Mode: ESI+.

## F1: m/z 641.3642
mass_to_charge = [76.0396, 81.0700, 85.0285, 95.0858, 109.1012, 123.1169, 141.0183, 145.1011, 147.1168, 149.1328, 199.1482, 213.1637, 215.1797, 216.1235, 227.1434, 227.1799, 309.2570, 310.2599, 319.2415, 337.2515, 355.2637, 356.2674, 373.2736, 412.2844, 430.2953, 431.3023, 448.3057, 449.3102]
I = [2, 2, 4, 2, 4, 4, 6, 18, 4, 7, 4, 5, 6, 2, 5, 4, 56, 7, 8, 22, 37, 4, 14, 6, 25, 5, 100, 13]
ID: Likely formula C32H49NO11 ([M+NH4]+, ion C32H53N2O11+). Retention time: 4.3 min.
Peak formulas, by exact mass: 85.0285 = C4H5O2+; 141.0183 = C6H5O4+; 145.1011 = C11H13+; 147.1168 = C11H15+; 149.1328 = C11H17+; 213.1637 = C16H21+; 215.1797 = C16H23+; 227.1434 = C16H19O+; 309.2570 = C23H33+; 319.2415 = C24H31+; 337.2515 = C24H33O+; 355.2637 = C24H35O2+; 373.2736 = C24H37O3+; 412.2844 = C26H38NO3+; 430.2953 = C26H40NO4+; 448.3057 = C26H42NO5+
Possible structures for C32H49NO11 [M+NH4]+ (probability): CC(CCC(=O)NCC(=O)O)C1CCC2C3CCC4CC(OC(=O)C(O)C(O)C(O)C(O)C=O)CCC4(C)C3CC(=O)C12C (in silico) 0.08; CC(CCC(=O)NCC(=O)O)C1CCC2C3CCC4CC(OC5OC(C(=O)O)C(O)C(O)C5O)CCC4(C)C3CC(=O)C12C (in silico) 0.06; none of these 0.86

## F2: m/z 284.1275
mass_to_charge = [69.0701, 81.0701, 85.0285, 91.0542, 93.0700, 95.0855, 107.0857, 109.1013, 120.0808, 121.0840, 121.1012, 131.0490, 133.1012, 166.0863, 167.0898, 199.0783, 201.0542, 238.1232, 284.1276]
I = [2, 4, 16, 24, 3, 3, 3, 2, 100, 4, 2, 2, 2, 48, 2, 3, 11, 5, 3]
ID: Level 2: C17H17NO3 | [M+H]+ | O=C(Cc1ccccc1)NC(Cc1ccccc1)C(=O)O. Retention time: 4.3 min.
Peak formulas, by exact mass: 91.0542 = C7H7+ benzyl/tropylium; 93.0700 = C7H9+ (piece *Cc1ccccc1); 120.0808 = C8H10N+ phenylalanine immonium; 131.0490 = C9H7O+; 166.0863 = C9H12NO2+ (piece *NC(Cc1ccccc1)C(=O)O); 238.1232 = C16H16NO+; 284.1276 = precursor

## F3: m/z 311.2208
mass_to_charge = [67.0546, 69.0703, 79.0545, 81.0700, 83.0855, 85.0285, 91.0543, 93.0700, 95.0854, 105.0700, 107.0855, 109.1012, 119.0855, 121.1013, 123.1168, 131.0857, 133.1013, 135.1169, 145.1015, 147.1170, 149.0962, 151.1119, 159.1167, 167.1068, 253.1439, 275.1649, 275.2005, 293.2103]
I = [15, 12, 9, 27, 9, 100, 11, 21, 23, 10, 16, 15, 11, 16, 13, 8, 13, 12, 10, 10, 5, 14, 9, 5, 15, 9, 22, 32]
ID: Ion formula C18H31O4+; adduct and structure open. Retention time: 4.3 min.
Peak formulas, by exact mass: 67.0546 = C5H7+; 69.0703 = C5H9+; 79.0545 = C6H7+; 81.0700 = C6H9+; 83.0855 = C6H11+; 85.0285 = C4H5O2+; 91.0543 = C7H7+; 93.0700 = C7H9+; 95.0854 = C7H11+; 105.0700 = C8H9+; 107.0855 = C8H11+; 109.1012 = C8H13+; 119.0855 = C9H11+; 121.1013 = C9H13+; 123.1168 = C9H15+; 131.0857 = C10H11+; 133.1013 = C10H13+; 135.1169 = C10H15+; 145.1015 = C11H13+; 147.1170 = C11H15+; 149.0962 = C10H13O+; 151.1119 = C10H15O+; 159.1167 = C12H15+; 167.1068 = C10H15O2+; 253.1439 = C14H21O4+; 275.2005 = C18H27O2+; 293.2103 = C18H29O3+

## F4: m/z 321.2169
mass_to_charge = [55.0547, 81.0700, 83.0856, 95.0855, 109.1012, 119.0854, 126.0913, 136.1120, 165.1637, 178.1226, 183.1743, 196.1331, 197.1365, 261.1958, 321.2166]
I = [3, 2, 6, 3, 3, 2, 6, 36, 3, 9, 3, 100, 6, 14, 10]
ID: Tentative composition C18H29N2O3+. Retention time: 4.3 min.
Peak formulas, by exact mass: 83.0856 = C6H11+; 126.0913 = C7H12NO+; 136.1120 = C9H14N+; 178.1226 = C11H16NO+; 196.1331 = C11H18NO2+; 261.1958 = C16H25N2O+; 321.2166 = precursor

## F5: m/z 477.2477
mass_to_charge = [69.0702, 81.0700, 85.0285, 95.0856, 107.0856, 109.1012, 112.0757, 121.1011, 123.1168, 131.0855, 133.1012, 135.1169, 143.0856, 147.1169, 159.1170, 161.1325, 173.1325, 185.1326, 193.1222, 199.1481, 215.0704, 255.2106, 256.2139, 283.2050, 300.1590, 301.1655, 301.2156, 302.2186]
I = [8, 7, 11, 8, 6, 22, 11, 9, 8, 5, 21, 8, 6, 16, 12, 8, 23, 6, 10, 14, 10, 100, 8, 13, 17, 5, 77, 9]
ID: Ion formula C26H37O8+; adduct and structure open. Retention time: 4.3 min.
Peak formulas, by exact mass: 69.0702 = C5H9+; 81.0700 = C6H9+; 85.0285 = C4H5O2+; 95.0856 = C7H11+; 107.0856 = C8H11+; 109.1012 = C8H13+; 121.1011 = C9H13+; 123.1168 = C9H15+; 131.0855 = C10H11+; 133.1012 = C10H13+; 135.1169 = C10H15+; 143.0856 = C11H11+; 147.1169 = C11H15+; 159.1170 = C12H15+; 161.1325 = C12H17+; 173.1325 = C13H17+; 185.1326 = C14H17+; 193.1222 = C12H17O2+; 199.1481 = C15H19+; 215.0704 = C13H11O3+; 255.2106 = C19H27+; 283.2050 = C20H27O+; 301.1655 = C15H25O6+; 301.2156 = C20H29O2+

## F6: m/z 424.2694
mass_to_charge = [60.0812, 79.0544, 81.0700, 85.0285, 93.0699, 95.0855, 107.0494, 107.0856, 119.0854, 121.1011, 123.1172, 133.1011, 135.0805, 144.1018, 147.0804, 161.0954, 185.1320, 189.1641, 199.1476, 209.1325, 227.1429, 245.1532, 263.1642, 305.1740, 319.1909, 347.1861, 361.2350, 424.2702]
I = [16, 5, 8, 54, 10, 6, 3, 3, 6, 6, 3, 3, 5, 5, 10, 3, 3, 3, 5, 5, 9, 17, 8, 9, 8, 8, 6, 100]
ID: acylcarnitine; CAR 16:4;O2; C23H37NO6; [M+H]+. Retention time: 4.3 min.
Peak formulas, by exact mass: 60.0812 = C3H10N+; 79.0544 = C6H7+; 81.0700 = C6H9+; 85.0285 = C4H5O2+; 93.0699 = C7H9+; 95.0855 = C7H11+; 107.0494 = C7H7O+; 107.0856 = C8H11+; 119.0854 = C9H11+; 121.1011 = C9H13+; 123.1172 = C9H15+; 133.1011 = C10H13+; 135.0805 = C9H11O+; 144.1018 = C7H14NO2+; 147.0804 = C10H11O+; 161.0954 = C11H13O+; 185.1320 = C14H17+; 189.1641 = C14H21+; 199.1476 = C15H19+; 209.1325 = C16H17+; 227.1429 = C16H19O+; 245.1532 = C16H21O2+; 263.1642 = C16H23O3+; 305.1740 = C18H25O4+; 319.1909 = C19H27O4+; 347.1861 = C20H27O5+; 424.2702 = precursor

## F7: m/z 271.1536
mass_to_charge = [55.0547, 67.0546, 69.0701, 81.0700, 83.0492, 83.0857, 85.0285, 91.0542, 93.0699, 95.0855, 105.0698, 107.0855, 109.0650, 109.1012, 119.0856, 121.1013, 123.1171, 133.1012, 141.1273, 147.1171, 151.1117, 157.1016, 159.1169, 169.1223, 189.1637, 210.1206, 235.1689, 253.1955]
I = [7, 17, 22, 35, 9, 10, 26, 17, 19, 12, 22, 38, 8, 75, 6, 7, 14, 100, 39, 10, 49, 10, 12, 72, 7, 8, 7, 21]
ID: Ion formula C14H23O5+; adduct and structure open. Retention time: 4.4 min.
Peak formulas, by exact mass: 55.0547 = C4H7+; 67.0546 = C5H7+; 69.0701 = C5H9+; 81.0700 = C6H9+; 83.0492 = C5H7O+; 83.0857 = C6H11+; 85.0285 = C4H5O2+; 91.0542 = C7H7+; 93.0699 = C7H9+; 95.0855 = C7H11+; 105.0698 = C8H9+; 107.0855 = C8H11+; 109.0650 = C7H9O+; 109.1012 = C8H13+; 119.0856 = C9H11+; 121.1013 = C9H13+; 123.1171 = C9H15+; 133.1012 = C10H13+; 141.1273 = C9H17O+; 147.1171 = C11H15+; 151.1117 = C10H15O+; 157.1016 = C12H13+; 159.1169 = C12H15+; 169.1223 = C10H17O2+

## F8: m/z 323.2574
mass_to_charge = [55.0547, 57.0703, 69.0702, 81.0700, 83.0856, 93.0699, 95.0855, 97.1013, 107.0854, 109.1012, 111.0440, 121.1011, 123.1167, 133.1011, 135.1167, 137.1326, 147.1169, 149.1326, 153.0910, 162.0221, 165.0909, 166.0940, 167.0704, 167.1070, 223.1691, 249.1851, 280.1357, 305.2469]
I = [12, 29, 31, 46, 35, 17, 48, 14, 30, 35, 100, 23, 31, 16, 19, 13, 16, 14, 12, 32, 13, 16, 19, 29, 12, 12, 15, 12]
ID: Ion formula C20H35O3+; adduct and structure open. Retention time: 4.4 min.
Peak formulas, by exact mass: 55.0547 = C4H7+; 57.0703 = C4H9+; 69.0702 = C5H9+; 81.0700 = C6H9+; 83.0856 = C6H11+; 93.0699 = C7H9+; 95.0855 = C7H11+; 97.1013 = C7H13+; 107.0854 = C8H11+; 109.1012 = C8H13+; 111.0440 = C6H7O2+; 121.1011 = C9H13+; 123.1167 = C9H15+; 133.1011 = C10H13+; 135.1167 = C10H15+; 137.1326 = C10H17+; 147.1169 = C11H15+; 149.1326 = C11H17+; 153.0910 = C9H13O2+; 165.0909 = C10H13O2+; 167.0704 = C9H11O3+; 167.1070 = C10H15O2+; 223.1691 = C14H23O2+; 249.1851 = C16H25O2+; 305.2469 = C20H33O2+

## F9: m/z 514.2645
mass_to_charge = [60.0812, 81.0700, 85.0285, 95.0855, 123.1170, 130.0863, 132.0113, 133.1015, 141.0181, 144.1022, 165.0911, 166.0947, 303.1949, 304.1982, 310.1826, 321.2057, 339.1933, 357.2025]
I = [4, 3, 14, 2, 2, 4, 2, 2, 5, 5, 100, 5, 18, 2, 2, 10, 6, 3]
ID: Likely formula C25H36O10 ([M+NH4]+, ion C25H40NO10+). Retention time: 4.4 min.
Peak formulas, by exact mass: 85.0285 = C4H5O2+; 141.0181 = C6H5O4+; 165.0911 = C10H13O2+; 303.1949 = C19H27O3+; 321.2057 = C19H29O4+
Possible structures for C25H36O10 [M+NH4]+ (probability): alpha-CMBHC glucuronide, Cc1c(C)c2c(c(C)c1OC1OC(C(=O)O)C(O)C(O)C1O)CCC(C)(CCCC(C)C(=O)O)O2 0.32; Cc1c(C)c2c(c(C)c1O)CCC(C)(CCCC(C)C(=O)OC1OC(C(=O)O)C(O)C(O)C1O)O2 (in silico) 0.04; none of these 0.64

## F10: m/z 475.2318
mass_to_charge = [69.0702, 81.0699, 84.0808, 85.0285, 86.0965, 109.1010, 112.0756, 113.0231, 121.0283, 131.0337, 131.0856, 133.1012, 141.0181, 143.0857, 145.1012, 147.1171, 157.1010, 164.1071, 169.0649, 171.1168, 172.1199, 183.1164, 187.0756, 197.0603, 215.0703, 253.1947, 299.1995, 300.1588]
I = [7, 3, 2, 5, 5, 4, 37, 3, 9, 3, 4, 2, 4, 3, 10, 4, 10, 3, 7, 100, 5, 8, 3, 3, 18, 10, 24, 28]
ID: Likely formula C26H34O8 ([M+H]+, ion C26H35O8+). Retention time: 4.4 min.
Peak formulas, by exact mass: 69.0702 = C5H9+; 85.0285 = C4H5O2+; 121.0283 = C7H5O2+; 131.0856 = C10H11+; 145.1012 = C11H13+; 147.1171 = C11H15+; 157.1010 = C12H13+; 169.0649 = C12H9O+; 171.1168 = C13H15+; 183.1164 = C14H15+; 215.0703 = C13H11O3+; 253.1947 = C19H25+; 299.1995 = C20H27O2+

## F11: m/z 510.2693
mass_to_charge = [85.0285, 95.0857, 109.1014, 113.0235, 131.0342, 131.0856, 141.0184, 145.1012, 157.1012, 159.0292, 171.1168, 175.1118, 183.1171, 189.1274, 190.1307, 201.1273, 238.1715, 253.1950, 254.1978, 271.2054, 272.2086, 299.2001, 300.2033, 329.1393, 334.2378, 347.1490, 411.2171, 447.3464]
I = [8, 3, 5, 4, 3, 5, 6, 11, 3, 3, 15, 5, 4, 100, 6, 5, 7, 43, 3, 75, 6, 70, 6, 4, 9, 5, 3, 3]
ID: Likely formula C26H36O9 ([M+NH4]+, ion C26H40NO9+). Retention time: 4.4 min.
Peak formulas, by exact mass: 85.0285 = C4H5O2+; 109.1014 = C8H13+; 113.0235 = C5H5O3+; 131.0856 = C10H11+; 141.0184 = C6H5O4+; 145.1012 = C11H13+; 171.1168 = C13H15+; 175.1118 = C12H15O+; 189.1274 = C13H17O+; 201.1273 = C14H17O+; 253.1950 = C19H25+; 271.2054 = C19H27O+; 299.2001 = C20H27O2+; 334.2378 = C20H32NO3+; 347.1490 = C19H23O6+

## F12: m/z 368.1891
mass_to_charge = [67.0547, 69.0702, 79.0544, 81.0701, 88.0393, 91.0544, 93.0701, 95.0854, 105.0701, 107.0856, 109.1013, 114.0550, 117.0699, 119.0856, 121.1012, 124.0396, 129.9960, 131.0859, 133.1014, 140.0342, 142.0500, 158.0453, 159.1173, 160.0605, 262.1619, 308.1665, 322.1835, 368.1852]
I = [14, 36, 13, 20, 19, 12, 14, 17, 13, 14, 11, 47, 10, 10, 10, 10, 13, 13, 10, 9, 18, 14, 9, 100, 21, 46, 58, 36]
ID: Likely formula C19H29NO4S ([M+H]+, ion C19H30NO4S+). Retention time: 4.5 min.
Peak formulas, by exact mass: 67.0547 = C5H7+; 69.0702 = C5H9+; 79.0544 = C6H7+; 81.0701 = C6H9+; 88.0393 = C3H6NO2+; 91.0544 = C7H7+; 93.0701 = C7H9+; 95.0854 = C7H11+; 105.0701 = C8H9+; 107.0856 = C8H11+; 109.1013 = C8H13+; 114.0550 = C5H8NO2+; 117.0699 = C9H9+; 119.0856 = C9H11+; 121.1012 = C9H13+; 124.0396 = C6H6NO2+; 129.9960 = C4H4NO2S+; 131.0859 = C10H11+; 133.1014 = C10H13+; 140.0342 = C6H6NO3+; 142.0500 = C6H8NO3+; 158.0453 = C6H8NO4+; 159.1173 = C12H15+; 160.0605 = C6H10NO4+; 262.1619 = C16H24NS+; 308.1665 = C17H26NO2S+; 322.1835 = C18H28NO2S+; 368.1852 = precursor

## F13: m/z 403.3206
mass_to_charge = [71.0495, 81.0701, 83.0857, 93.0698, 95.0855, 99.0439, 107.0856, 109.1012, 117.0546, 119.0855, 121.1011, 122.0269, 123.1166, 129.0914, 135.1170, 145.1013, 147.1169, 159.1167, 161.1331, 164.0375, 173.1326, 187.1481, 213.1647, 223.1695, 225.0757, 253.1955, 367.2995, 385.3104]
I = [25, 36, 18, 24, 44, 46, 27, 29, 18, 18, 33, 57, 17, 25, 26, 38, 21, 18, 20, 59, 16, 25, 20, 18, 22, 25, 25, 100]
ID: Ion formula C26H43O3+; adduct and structure open. Retention time: 4.5 min.
Peak formulas, by exact mass: 71.0495 = C4H7O+; 81.0701 = C6H9+; 83.0857 = C6H11+; 93.0698 = C7H9+; 95.0855 = C7H11+; 99.0439 = C5H7O2+; 107.0856 = C8H11+; 109.1012 = C8H13+; 117.0546 = C5H9O3+; 119.0855 = C9H11+; 121.1011 = C9H13+; 123.1166 = C9H15+; 129.0914 = C7H13O2+; 135.1170 = C10H15+; 145.1013 = C11H13+; 147.1169 = C11H15+; 159.1167 = C12H15+; 161.1331 = C12H17+; 173.1326 = C13H17+; 187.1481 = C14H19+; 213.1647 = C16H21+; 223.1695 = C14H23O2+; 367.2995 = C26H39O+; 385.3104 = C26H41O2+

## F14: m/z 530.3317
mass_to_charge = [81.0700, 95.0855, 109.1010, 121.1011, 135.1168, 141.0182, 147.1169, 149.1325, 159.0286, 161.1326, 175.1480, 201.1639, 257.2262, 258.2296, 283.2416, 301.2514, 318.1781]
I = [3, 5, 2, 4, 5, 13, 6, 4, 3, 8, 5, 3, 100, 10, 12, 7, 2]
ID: Likely formula C27H44O9 ([M+NH4]+, ion C27H48NO9+). Retention time: 4.5 min.
Peak formulas, by exact mass: 95.0855 = C7H11+; 135.1168 = C10H15+; 141.0182 = C6H5O4+; 147.1169 = C11H15+; 161.1326 = C12H17+; 175.1480 = C13H19+; 257.2262 = C19H29+; 283.2416 = C21H31+; 301.2514 = C21H33O+
Possible structures for C27H44O9 [M+NH4]+ (probability): Pregnanetriol 3a-O-b-glucuronide, CC(O)C1(O)CCC2C3CCC4CC(OC5OC(C(=O)O)C(O)C(O)C5O)CCC4(C)C3CCC21C 0.36; CC(O)C1CCC2C3CC(OC4OC(C(=O)O)C(O)C(O)C4O)C4CC(O)CCC4(C)C3CCC12C 0.07; CC(O)C1CCC2C3CC(O)C4CC(OC5OC(C(=O)O)C(O)C(O)C5O)CCC4(C)C3CCC12C 0.06; CC12CCC(O)CC1CCC1C2CCC2(C)C(C(CO)OC3OC(C(=O)O)C(O)C(O)C3O)CCC12 0.04; none of these 0.47

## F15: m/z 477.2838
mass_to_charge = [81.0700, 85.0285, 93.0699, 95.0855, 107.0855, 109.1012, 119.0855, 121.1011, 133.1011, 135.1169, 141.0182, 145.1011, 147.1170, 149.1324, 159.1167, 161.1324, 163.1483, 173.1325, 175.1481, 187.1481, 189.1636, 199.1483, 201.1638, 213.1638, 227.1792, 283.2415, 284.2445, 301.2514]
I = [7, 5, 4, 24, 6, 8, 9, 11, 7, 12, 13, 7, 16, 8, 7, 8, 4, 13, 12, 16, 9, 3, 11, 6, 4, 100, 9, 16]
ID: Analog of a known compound (CC(C(=O)Oc1coc(CO)cc1=O)C1CCC2C3CCC4CC(O)CCC4(C)C3CC(O)C12C); mass difference -12.0000, -C. So [M+H]+ of C27H40O7. The formula is firmer than the structure. Retention time: 4.5 min.
Peak formulas, by exact mass: 81.0700 = C6H9+; 93.0699 = C7H9+; 95.0855 = C7H11+; 107.0855 = C8H11+; 109.1012 = C8H13+; 119.0855 = C9H11+; 121.1011 = C9H13+; 133.1011 = C10H13+; 135.1169 = C10H15+; 145.1011 = C11H13+; 147.1170 = C11H15+; 149.1324 = C11H17+; 159.1167 = C12H15+; 161.1324 = C12H17+; 163.1483 = C12H19+; 173.1325 = C13H17+; 175.1481 = C13H19+; 187.1481 = C14H19+; 189.1636 = C14H21+; 199.1483 = C15H19+; 201.1638 = C15H21+; 213.1638 = C16H21+; 227.1792 = C17H23+; 283.2415 = C21H31+; 301.2514 = C21H33O+

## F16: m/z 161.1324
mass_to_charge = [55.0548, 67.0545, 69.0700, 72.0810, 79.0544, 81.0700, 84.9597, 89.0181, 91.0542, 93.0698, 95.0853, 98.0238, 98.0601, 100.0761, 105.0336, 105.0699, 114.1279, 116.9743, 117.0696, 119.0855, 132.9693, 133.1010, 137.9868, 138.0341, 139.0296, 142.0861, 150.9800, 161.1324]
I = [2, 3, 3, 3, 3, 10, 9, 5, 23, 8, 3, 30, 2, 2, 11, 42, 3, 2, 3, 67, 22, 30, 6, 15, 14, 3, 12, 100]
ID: Ion formula C12H17+; adduct and structure open. Retention time: 4.5 min.
Peak formulas, by exact mass: 67.0545 = C5H7+; 69.0700 = C5H9+; 79.0544 = C6H7+; 81.0700 = C6H9+; 91.0542 = C7H7+; 93.0698 = C7H9+; 95.0853 = C7H11+; 105.0699 = C8H9+; 117.0696 = C9H9+; 119.0855 = C9H11+; 133.1010 = C10H13+; 161.1324 = precursor

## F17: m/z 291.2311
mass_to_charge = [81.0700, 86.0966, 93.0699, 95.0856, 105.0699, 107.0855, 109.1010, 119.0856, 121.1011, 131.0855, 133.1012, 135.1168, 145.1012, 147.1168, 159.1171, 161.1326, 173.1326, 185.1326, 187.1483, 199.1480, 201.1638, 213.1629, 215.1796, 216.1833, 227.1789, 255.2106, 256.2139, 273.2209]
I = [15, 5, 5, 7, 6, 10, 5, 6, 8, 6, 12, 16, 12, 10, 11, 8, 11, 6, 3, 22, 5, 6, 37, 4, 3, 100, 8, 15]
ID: Ion formula C19H31O2+; adduct and structure open. Retention time: 4.5 min.
Peak formulas, by exact mass: 81.0700 = C6H9+; 93.0699 = C7H9+; 95.0856 = C7H11+; 105.0699 = C8H9+; 107.0855 = C8H11+; 109.1010 = C8H13+; 119.0856 = C9H11+; 121.1011 = C9H13+; 131.0855 = C10H11+; 133.1012 = C10H13+; 135.1168 = C10H15+; 145.1012 = C11H13+; 147.1168 = C11H15+; 159.1171 = C12H15+; 161.1326 = C12H17+; 173.1326 = C13H17+; 201.1638 = C15H21+; 213.1629 = C16H21+; 215.1796 = C16H23+; 255.2106 = C19H27+; 273.2209 = C19H29O+

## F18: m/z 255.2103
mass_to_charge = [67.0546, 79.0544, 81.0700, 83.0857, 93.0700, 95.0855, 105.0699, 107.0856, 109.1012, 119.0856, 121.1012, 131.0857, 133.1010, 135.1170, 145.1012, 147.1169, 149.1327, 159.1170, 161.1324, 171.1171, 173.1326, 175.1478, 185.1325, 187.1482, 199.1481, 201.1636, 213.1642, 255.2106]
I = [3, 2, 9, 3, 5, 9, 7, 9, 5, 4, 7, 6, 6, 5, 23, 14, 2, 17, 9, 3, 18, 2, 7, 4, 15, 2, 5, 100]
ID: Ion formula C19H27+; adduct and structure open. Co-elutes with F17, which gives this ion as a fragment: possibly formed in the source. Retention time: 4.5 min.
Peak formulas, by exact mass: 67.0546 = C5H7+; 79.0544 = C6H7+; 81.0700 = C6H9+; 83.0857 = C6H11+; 93.0700 = C7H9+; 95.0855 = C7H11+; 105.0699 = C8H9+; 107.0856 = C8H11+; 109.1012 = C8H13+; 119.0856 = C9H11+; 121.1012 = C9H13+; 131.0857 = C10H11+; 133.1010 = C10H13+; 135.1170 = C10H15+; 145.1012 = C11H13+; 147.1169 = C11H15+; 149.1327 = C11H17+; 159.1170 = C12H15+; 161.1324 = C12H17+; 171.1171 = C13H15+; 173.1326 = C13H17+; 175.1478 = C13H19+; 185.1325 = C14H17+; 187.1482 = C14H19+; 199.1481 = C15H19+; 201.1636 = C15H21+; 213.1642 = C16H21+; 255.2106 = precursor

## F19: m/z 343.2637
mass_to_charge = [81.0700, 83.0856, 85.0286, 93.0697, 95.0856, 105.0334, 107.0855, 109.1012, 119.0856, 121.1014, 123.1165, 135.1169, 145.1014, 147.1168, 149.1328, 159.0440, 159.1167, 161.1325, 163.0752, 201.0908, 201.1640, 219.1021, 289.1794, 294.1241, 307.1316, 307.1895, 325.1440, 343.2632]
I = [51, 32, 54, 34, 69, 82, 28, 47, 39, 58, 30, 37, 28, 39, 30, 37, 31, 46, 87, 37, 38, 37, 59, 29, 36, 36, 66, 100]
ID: Ion formula C23H35O2+; adduct and structure open. Retention time: 4.6 min.
Peak formulas, by exact mass: 81.0700 = C6H9+; 83.0856 = C6H11+; 85.0286 = C4H5O2+; 93.0697 = C7H9+; 95.0856 = C7H11+; 105.0334 = C7H5O+; 107.0855 = C8H11+; 109.1012 = C8H13+; 119.0856 = C9H11+; 121.1014 = C9H13+; 123.1165 = C9H15+; 135.1169 = C10H15+; 145.1014 = C11H13+; 147.1168 = C11H15+; 149.1328 = C11H17+; 159.0440 = C10H7O2+; 159.1167 = C12H15+; 161.1325 = C12H17+; 163.0752 = C10H11O2+; 201.0908 = C13H13O2+; 201.1640 = C15H21+; 343.2632 = precursor

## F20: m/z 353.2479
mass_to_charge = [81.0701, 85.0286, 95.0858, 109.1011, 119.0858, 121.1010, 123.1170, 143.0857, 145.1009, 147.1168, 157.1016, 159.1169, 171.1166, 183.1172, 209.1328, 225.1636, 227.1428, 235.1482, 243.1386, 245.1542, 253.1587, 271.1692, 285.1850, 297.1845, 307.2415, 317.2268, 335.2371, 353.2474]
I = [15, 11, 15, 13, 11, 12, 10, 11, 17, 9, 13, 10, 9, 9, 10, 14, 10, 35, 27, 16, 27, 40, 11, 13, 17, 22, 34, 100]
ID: Ion formula C24H33O2+; adduct and structure open. Retention time: 4.6 min.
Peak formulas, by exact mass: 81.0701 = C6H9+; 85.0286 = C4H5O2+; 95.0858 = C7H11+; 109.1011 = C8H13+; 119.0858 = C9H11+; 121.1010 = C9H13+; 123.1170 = C9H15+; 143.0857 = C11H11+; 145.1009 = C11H13+; 147.1168 = C11H15+; 157.1016 = C12H13+; 159.1169 = C12H15+; 171.1166 = C13H15+; 183.1172 = C14H15+; 209.1328 = C16H17+; 225.1636 = C17H21+; 227.1428 = C16H19O+; 235.1482 = C18H19+; 243.1386 = C16H19O2+; 245.1542 = C16H21O2+; 253.1587 = C18H21O+; 271.1692 = C18H23O2+; 285.1850 = C19H25O2+; 297.1845 = C20H25O2+; 307.2415 = C23H31+; 317.2268 = C24H29+; 335.2371 = C24H31O+; 353.2474 = precursor

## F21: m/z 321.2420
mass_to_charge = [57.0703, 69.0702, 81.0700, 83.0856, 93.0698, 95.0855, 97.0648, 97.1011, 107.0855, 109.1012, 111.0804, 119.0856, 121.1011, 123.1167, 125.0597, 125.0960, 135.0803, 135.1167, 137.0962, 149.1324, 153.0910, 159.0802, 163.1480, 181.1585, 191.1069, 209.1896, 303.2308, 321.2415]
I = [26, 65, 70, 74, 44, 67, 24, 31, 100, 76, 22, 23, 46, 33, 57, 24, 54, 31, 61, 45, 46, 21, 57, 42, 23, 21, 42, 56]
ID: Level 3: related to FA 18:4, with +C2H4O (+44.0262 Da). Formula C20H32O3, [M+H]+. The formula is firmer than the structure. Retention time: 4.6 min.
Peak formulas, by exact mass: 57.0703 = C4H9+; 69.0702 = C5H9+; 81.0700 = C6H9+; 83.0856 = C6H11+; 93.0698 = C7H9+; 95.0855 = C7H11+; 97.1011 = C7H13+; 107.0855 = C8H11+; 109.1012 = C8H13+; 111.0804 = C7H11O+; 119.0856 = C9H11+; 121.1011 = C9H13+; 123.1167 = C9H15+; 125.0597 = C7H9O2+; 125.0960 = C8H13O+; 135.0803 = C9H11O+; 135.1167 = C10H15+; 137.0962 = C9H13O+; 149.1324 = C11H17+; 153.0910 = C9H13O2+; 163.1480 = C12H19+; 303.2308 = C20H31O2+; 321.2415 = precursor

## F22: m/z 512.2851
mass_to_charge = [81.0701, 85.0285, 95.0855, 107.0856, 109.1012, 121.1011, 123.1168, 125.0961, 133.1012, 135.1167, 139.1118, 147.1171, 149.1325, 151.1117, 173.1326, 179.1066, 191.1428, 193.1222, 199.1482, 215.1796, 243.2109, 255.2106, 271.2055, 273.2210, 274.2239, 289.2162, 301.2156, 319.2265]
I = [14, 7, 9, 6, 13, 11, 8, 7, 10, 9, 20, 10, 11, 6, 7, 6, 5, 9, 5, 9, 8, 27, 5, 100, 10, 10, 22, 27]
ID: Likely formula C26H38O9 ([M+NH4]+, ion C26H42NO9+). Retention time: 4.6 min.
Peak formulas, by exact mass: 81.0701 = C6H9+; 85.0285 = C4H5O2+; 95.0855 = C7H11+; 107.0856 = C8H11+; 109.1012 = C8H13+; 121.1011 = C9H13+; 123.1168 = C9H15+; 125.0961 = C8H13O+; 133.1012 = C10H13+; 135.1167 = C10H15+; 139.1118 = C9H15O+; 147.1171 = C11H15+; 149.1325 = C11H17+; 151.1117 = C10H15O+; 173.1326 = C13H17+; 179.1066 = C11H15O2+; 191.1428 = C13H19O+; 193.1222 = C12H17O2+; 199.1482 = C15H19+; 215.1796 = C16H23+; 243.2109 = C18H27+; 255.2106 = C19H27+; 271.2055 = C19H27O+; 273.2210 = C19H29O+; 289.2162 = C19H29O2+; 301.2156 = C20H29O2+; 319.2265 = C20H31O3+

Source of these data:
Sample origin: Homo sapiens
Mass spectrometer: Q Exactive
Material: urine
Method: C18 RP-UHPLC, positive mode, Q Exactive
Project: IIN - Seed Urine Data
Accession: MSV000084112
